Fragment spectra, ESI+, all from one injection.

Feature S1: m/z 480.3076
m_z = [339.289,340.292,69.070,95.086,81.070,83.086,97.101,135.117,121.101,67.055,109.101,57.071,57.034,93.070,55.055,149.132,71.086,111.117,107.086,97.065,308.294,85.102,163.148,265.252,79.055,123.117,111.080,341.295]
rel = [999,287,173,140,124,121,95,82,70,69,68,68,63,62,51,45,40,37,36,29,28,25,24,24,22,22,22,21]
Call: Level 3: LPE 18:1 | C23H46NO7P | [M+H]+. Retention time: 5.3 min.
Annotated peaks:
55.055: C4H7+
57.034: C3H5O+
57.071: C4H9+
67.055: C5H7+
69.070: C5H9+
71.086: C5H11+
81.070: C6H9+
83.086: C6H11+
93.070: C7H9+
95.086: C7H11+
97.101: C7H13+
109.101: C8H13+
121.101: C9H13+
135.117: C10H15+
149.132: C11H17+
339.289: C21H39O3+

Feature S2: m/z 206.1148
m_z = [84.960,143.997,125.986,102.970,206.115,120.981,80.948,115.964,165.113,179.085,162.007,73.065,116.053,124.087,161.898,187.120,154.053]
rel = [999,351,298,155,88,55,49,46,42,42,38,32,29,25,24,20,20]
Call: No annotation. Retention time: 5.4 min.

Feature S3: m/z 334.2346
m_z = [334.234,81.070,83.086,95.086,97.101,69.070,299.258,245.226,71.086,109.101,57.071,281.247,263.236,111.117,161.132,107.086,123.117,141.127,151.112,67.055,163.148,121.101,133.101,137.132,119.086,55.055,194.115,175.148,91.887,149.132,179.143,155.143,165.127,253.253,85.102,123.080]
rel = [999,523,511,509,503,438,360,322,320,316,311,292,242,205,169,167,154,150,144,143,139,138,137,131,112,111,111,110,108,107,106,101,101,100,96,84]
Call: Ion formula C18H33NNaO3+; adduct and structure open. Another ion of the same compound would help confirm this. Estimated probability 0.97. Retention time: 5.1 min.
Annotated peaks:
55.055: C4H7+
57.071: C4H9+
67.055: C5H7+
69.070: C5H9+
71.086: C5H11+
81.070: C6H9+
83.086: C6H11+
85.102: C6H13+
95.086: C7H11+
97.101: C7H13+
107.086: C8H11+
109.101: C8H13+
111.117: C8H15+
119.086: C9H11+
121.101: C9H13+
123.080: C8H11O+
123.117: C9H15+
133.101: C10H13+
137.132: C10H17+
141.127: C9H17O+
149.132: C11H17+
151.112: C10H15O+
155.143: C10H19O+
161.132: C12H17+
163.148: C12H19+
165.127: C11H17O+
175.148: C13H19+
179.143: C12H19O+
194.115: C9H17NNaO2+
245.226: C18H29+ loss of H4NNaO3
253.253: C17H33O+ loss of CNNaO2
281.247: C18H33O2+ loss of NNaO
334.234: precursor

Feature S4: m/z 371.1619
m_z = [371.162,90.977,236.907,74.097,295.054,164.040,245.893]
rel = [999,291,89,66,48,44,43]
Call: No confident match or formula. Retention time: 5.7 min.

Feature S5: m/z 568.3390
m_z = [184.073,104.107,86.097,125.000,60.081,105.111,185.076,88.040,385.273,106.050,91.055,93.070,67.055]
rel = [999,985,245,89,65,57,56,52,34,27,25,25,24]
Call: Fragments are those of a lysophosphatidylcholine. Mass fits LPC 22:6, C30H50NO7P, as [M+H]+. Retention time: 5.1 min.
Annotated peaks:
60.081: C3H10N+
86.097: C5H12N+
88.040: C3H6NO2+
104.107: C5H14NO+
125.000: C2H6O4P+
184.073: C5H15NO4P+

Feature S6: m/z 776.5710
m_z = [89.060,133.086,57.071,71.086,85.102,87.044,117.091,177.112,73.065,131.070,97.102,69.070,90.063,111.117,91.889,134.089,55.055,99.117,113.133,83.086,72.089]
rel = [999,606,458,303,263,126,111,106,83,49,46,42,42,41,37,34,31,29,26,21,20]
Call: Ion C38H82NO14+, likely [M+NH4]+ of C38H78O14; structure open. Likely class: Organooxygen compounds. Estimated probability 0.93. Retention time: 5.6 min.
Annotated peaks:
57.071: C4H9+
69.070: C5H9+
71.086: C5H11+
73.065: C4H9O+
85.102: C6H13+
87.044: C4H7O2+
89.060: C4H9O2+
97.102: C7H13+
111.117: C8H15+
117.091: C6H13O2+
131.070: C6H11O3+
133.086: C6H13O3+
177.112: C8H17O4+
Possible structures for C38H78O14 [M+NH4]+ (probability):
47% CCCCCCCCCCCCOCCOCCOCCOCCOCCOCCOCCOCCOCCOCCOCCOCCOCCO
53% not listed

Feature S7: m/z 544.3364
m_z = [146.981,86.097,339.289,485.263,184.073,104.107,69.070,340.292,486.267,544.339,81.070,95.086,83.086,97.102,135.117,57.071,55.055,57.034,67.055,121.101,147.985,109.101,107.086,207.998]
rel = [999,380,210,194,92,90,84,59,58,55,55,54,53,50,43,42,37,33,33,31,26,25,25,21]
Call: [M+Na]+ of LPC 18:1, C26H52NO7P. Estimated probability 0.91. Retention time: 5.3 min.
Annotated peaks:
57.071: C4H9+
69.070: C5H9+
81.070: C6H9+
83.086: C6H11+
86.097: C5H12N+
95.086: C7H11+
97.102: C7H13+
104.107: C5H14NO+
135.117: C10H15+
146.981: C2H5NaO4P+
485.263: C23H43NaO7P+ loss of C3H9N
544.339: precursor

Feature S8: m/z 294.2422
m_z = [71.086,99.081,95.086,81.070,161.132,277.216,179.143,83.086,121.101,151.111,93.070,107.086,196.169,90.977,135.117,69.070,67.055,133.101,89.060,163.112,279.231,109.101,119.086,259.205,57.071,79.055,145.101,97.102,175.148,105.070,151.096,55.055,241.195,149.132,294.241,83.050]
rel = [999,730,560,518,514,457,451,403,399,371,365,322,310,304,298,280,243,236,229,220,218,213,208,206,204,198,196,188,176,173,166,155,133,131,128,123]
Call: Ion formula C18H32NO2+; adduct and structure open. Estimated probability 1.00. Retention time: 5.1 min.
Annotated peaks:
55.055: C4H7+
57.071: C4H9+
67.055: C5H7+
69.070: C5H9+
71.086: C5H11+
79.055: C6H7+
81.070: C6H9+
83.050: C5H7O+
83.086: C6H11+
93.070: C7H9+
95.086: C7H11+
97.102: C7H13+
99.081: C6H11O+
105.070: C8H9+
107.086: C8H11+
109.101: C8H13+
119.086: C9H11+
121.101: C9H13+
133.101: C10H13+
135.117: C10H15+
145.101: C11H13+
149.132: C11H17+
151.111: C10H15O+
161.132: C12H17+
163.112: C11H15O+
175.148: C13H19+
179.143: C12H19O+
196.169: C12H22NO+ loss of C6H10O
241.195: C18H25+ loss of 2 H2O + NH3
259.205: C18H27O+ loss of H2O + NH3
277.216: C18H29O2+ loss of NH3
294.241: precursor

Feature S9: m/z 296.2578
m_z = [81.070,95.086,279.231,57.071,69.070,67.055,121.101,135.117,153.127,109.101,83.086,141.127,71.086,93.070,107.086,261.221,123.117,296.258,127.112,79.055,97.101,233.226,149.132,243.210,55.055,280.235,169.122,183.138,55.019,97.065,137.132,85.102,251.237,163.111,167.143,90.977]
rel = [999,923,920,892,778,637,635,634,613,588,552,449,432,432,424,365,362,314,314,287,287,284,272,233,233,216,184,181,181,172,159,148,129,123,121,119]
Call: Ion formula C18H34NO2+; adduct and structure open. Estimated probability 1.00. Retention time: 5.4 min.
Annotated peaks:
55.019: C3H3O+
55.055: C4H7+
57.071: C4H9+
67.055: C5H7+
69.070: C5H9+
71.086: C5H11+
79.055: C6H7+
81.070: C6H9+
83.086: C6H11+
85.102: C6H13+
93.070: C7H9+
95.086: C7H11+
97.065: C6H9O+
97.101: C7H13+
107.086: C8H11+
109.101: C8H13+
121.101: C9H13+
123.117: C9H15+
127.112: C8H15O+
135.117: C10H15+
137.132: C10H17+
141.127: C9H17O+
149.132: C11H17+
153.127: C10H17O+
167.143: C11H19O+
169.122: C10H17O2+
183.138: C11H19O2+
233.226: C17H29+ loss of CH5NO2
243.210: C18H27+ loss of 2 H2O + NH3
251.237: C17H31O+ loss of CH3NO
261.221: C18H29O+ loss of H2O + NH3
279.231: C18H31O2+ loss of NH3
296.258: precursor

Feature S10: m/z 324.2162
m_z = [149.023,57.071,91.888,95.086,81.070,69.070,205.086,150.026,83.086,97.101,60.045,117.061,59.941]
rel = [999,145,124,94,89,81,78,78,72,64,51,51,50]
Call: Ion C18H30NO4+, likely [M+NH4]+ of C18H26O4; structure open. Likely class: Benzene and substituted derivatives. Estimated probability 0.92. Retention time: 5.8 min.
Annotated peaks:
57.071: C4H9+
69.070: C5H9+
81.070: C6H9+
83.086: C6H11+
95.086: C7H11+
97.101: C7H13+
149.023: C8H5O3+

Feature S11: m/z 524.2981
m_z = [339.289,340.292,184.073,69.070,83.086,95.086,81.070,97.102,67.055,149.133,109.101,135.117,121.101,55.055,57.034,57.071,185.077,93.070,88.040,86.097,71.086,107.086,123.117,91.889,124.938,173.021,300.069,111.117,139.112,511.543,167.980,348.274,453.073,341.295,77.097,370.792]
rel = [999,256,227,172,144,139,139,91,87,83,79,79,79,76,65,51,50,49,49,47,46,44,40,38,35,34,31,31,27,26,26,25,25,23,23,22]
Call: Ion C24H47NO9P+, likely [M+H]+ of C24H46NO9P; structure open. Likely class: Glycerophospholipids. Estimated probability 0.96. Retention time: 5.3 min.
Annotated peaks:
55.055: C4H7+
57.034: C3H5O+
57.071: C4H9+
67.055: C5H7+
69.070: C5H9+
71.086: C5H11+
81.070: C6H9+
83.086: C6H11+
86.097: C5H12N+
88.040: C3H6NO2+
93.070: C7H9+
95.086: C7H11+
97.102: C7H13+
107.086: C8H11+
109.101: C8H13+
121.101: C9H13+
123.117: C9H15+
135.117: C10H15+
149.133: C11H17+
184.073: C5H15NO4P+
339.289: C21H39O3+

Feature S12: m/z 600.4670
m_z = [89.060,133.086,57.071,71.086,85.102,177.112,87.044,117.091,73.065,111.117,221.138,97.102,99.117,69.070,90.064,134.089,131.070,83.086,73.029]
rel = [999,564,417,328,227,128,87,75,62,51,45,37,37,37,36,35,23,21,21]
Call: C30H62O10, seen as [M+NH4]+. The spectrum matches Polidocanol, O(CCCCCCCCCCCC)CCOCCOCCOCCOCCOCCOCCOCCOCCO (MSI level 2). Branching and double-bond position are not determined by this spectrum. Compound class: Organic oxygen compounds / Organooxygen compounds. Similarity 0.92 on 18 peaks. Retention time: 5.7 min.
Annotated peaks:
57.071: C4H9+
69.070: C5H9+
71.086: C5H11+
73.065: C4H9O+
83.086: C6H11+
85.102: C6H13+
87.044: C4H7O2+
89.060: C4H9O2+
97.102: C7H13+
99.117: C7H15+
111.117: C8H15+
117.091: C6H13O2+
131.070: C6H11O3+
133.086: C6H13O3+
177.112: C8H17O4+
221.138: C10H21O5+

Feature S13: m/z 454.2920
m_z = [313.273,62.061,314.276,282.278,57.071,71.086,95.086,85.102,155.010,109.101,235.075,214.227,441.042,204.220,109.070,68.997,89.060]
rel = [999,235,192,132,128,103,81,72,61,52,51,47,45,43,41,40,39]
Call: Lipid: LPE 16:0 (C21H44NO7P, [M+H]+). Retention time: 5.2 min.
Annotated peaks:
57.071: C4H9+
62.061: C2H8NO+
71.086: C5H11+
85.102: C6H13+
95.086: C7H11+
109.101: C8H13+
155.010: C3H8O5P+
282.278: C18H36NO+

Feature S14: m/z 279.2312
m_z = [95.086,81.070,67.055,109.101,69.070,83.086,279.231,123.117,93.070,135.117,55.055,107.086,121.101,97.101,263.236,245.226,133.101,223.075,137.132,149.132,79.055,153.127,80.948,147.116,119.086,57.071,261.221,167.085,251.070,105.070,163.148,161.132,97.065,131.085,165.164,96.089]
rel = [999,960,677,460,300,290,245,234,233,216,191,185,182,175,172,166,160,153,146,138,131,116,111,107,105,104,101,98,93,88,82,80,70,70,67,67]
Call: Ion formula C18H31O2+; adduct and structure open. Likely class: Fatty Acyls. Estimated probability 1.00. Retention time: 5.4 min.
Annotated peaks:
55.055: C4H7+
57.071: C4H9+
67.055: C5H7+
69.070: C5H9+
79.055: C6H7+
81.070: C6H9+
83.086: C6H11+
93.070: C7H9+
95.086: C7H11+
97.065: C6H9O+
97.101: C7H13+
105.070: C8H9+
107.086: C8H11+
109.101: C8H13+
119.086: C9H11+
121.101: C9H13+
123.117: C9H15+
131.085: C10H11+
133.101: C10H13+
135.117: C10H15+
137.132: C10H17+
147.116: C11H15+
149.132: C11H17+
153.127: C10H17O+
161.132: C12H17+
163.148: C12H19+
165.164: C12H21+
261.221: C18H29O+ loss of H2O
279.231: precursor

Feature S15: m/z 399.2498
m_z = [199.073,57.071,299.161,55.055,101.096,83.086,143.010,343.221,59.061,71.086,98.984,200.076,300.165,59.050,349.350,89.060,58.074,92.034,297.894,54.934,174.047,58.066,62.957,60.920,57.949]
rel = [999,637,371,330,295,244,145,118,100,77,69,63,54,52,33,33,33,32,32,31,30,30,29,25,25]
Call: Tri(butoxyethyl)phosphate, CCCCOCCOP(=O)(OCCOCCCC)OCCOCCCC; C18H39O7P, [M+H]+. No standard was run. Likely class: Organic phosphoric acids and derivatives. Estimated probability 0.95. Retention time: 5.6 min.
Annotated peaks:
55.055: C4H7+
57.071: C4H9+ (*CCCC)
59.050: C3H7O+
71.086: C5H11+
83.086: C6H11+
98.984: H4O4P+
101.096: C6H13O+ (*CCOCCCC)
143.010: C2H8O5P+
199.073: C6H16O5P+
299.161: C12H28O6P+ (*OP(=O)(OCCOCCCC)OCCOCCCC)
Possible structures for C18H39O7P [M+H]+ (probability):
95% Tri(butoxyethyl)phosphate, CCCCOCCOP(=O)(OCCOCCCC)OCCOCCCC
5% not listed

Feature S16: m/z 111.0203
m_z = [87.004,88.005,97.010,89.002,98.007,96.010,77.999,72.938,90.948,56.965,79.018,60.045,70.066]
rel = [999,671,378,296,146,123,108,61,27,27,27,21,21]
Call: Unassigned. Retention time: 5.7 min.

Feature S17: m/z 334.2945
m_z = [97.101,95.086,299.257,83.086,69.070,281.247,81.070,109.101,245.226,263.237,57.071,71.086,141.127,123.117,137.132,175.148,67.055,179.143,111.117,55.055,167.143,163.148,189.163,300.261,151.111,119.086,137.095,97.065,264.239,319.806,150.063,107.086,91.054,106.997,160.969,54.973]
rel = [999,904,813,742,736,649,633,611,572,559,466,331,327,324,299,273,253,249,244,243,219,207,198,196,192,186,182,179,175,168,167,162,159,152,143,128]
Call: C18H36O4, [M+NH4]+: 9,10-Dihydroxystearic acid or an isomer (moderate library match). CCCCCCCCC(O)C(O)CCCCCCCC(=O)O In shorthand, FA 18:0;O2. Chain, branch and double-bond positions are not determined. Belongs to Lipids and lipid-like molecules > Fatty Acyls. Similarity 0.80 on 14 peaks. Retention time: 5.1 min.
Annotated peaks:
55.055: C4H7+
57.071: C4H9+
67.055: C5H7+
69.070: C5H9+
71.086: C5H11+
81.070: C6H9+
83.086: C6H11+
95.086: C7H11+
97.101: C7H13+
109.101: C8H13+
245.226: C18H29+ loss of H11NO4
263.237: C18H31O+ loss of H9NO3
281.247: C18H33O2+ loss of 2 H2O + NH3
299.257: C18H35O3+ loss of H2O + NH3

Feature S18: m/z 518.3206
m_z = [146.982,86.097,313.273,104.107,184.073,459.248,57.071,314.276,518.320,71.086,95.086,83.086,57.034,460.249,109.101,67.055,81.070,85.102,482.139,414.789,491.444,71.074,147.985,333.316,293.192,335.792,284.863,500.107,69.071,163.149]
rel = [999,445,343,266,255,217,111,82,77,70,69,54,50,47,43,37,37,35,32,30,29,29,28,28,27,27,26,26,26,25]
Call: C24H50NO7P, [M+Na]+: LPC 16:0 or an isomer (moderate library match). Compound class: lysophosphatidylcholine. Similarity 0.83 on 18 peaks. Retention time: 5.2 min.
Annotated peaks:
57.034: C3H5O+
57.071: C4H9+
67.055: C5H7+
69.071: C5H9+
71.086: C5H11+
81.070: C6H9+
83.086: C6H11+
85.102: C6H13+
86.097: C5H12N+
95.086: C7H11+
104.107: C5H14NO+
109.101: C8H13+
146.982: C2H5NaO4P+
163.149: C12H19+
313.273: C19H37O3+
459.248: C21H41NaO7P+ loss of C3H9N
518.320: precursor

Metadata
Source: Homo sapiens
Acquired on: Q Exactive
Study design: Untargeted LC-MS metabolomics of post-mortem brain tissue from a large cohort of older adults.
Sample metadata: material: brain tissue
Study: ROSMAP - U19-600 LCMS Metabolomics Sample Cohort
